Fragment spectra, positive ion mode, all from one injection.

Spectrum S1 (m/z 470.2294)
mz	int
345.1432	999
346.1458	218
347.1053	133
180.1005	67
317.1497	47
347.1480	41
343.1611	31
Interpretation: No annotation. Elutes at 4.4 min.

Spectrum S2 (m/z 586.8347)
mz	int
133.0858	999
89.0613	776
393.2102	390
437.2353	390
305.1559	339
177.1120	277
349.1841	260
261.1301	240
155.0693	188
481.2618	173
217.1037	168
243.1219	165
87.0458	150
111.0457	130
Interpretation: Unassigned. Elutes at 3.8 min.

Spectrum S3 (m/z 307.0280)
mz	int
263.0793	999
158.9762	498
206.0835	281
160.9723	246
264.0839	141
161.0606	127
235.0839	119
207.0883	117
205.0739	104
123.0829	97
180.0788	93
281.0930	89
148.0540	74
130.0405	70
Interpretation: Not annotated. Elutes at 4.1 min.

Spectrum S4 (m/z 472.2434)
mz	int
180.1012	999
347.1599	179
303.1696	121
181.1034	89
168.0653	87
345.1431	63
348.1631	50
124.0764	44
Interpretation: No confident match or formula. Elutes at 4.1 min.

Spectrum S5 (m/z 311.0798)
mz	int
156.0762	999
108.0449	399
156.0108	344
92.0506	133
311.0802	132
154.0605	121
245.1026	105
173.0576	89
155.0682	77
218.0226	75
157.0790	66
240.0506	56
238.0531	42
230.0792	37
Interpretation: Ion formula C12H15N4O4S+; adduct and structure open. Class: Benzene and substituted derivatives. Elutes at 3.9 min.
Annotated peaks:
  108.0449 C6H6NO+
  154.0605 C6H8N3O2+ loss of C6H7NO2S
  156.0108 C6H6NO2S+ loss of C6H9N3O2
  156.0762 C6H10N3O2+ loss of C6H5NO2S
  218.0226 C6H8N3O4S+ loss of C6H7N
  238.0531 C11H12NO3S+ loss of CH3N3O
  245.1026 C12H13N4O2+ loss of H2O2S
  311.0802 C12H15N4O4S+ precursor

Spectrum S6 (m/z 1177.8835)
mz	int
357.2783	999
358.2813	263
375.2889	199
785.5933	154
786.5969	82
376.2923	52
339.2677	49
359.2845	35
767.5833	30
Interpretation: Not annotated. Elutes at 6.0 min.

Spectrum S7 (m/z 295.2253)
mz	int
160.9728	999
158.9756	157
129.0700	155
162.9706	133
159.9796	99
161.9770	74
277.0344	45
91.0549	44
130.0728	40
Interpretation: No confident match or formula. Elutes at 4.7 min.

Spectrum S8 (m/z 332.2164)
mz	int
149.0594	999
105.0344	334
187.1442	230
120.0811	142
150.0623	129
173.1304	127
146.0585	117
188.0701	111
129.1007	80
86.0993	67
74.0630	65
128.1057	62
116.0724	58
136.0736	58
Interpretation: Unknown. Elutes at 2.6 min.

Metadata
Source: Homo sapiens
Mass spectrometer: maXis
Preparation in this study: Fecal extracts analysed by C18 reversed-phase UHPLC with positive-mode LC-MS/MS on a Bruker maXis Impact.
Treatment: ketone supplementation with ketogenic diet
Material: feces
Time: post supplementation
Method: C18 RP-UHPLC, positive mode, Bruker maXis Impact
Project: OSU - STAK - Human Fecal Samples - Ketone Supplementation
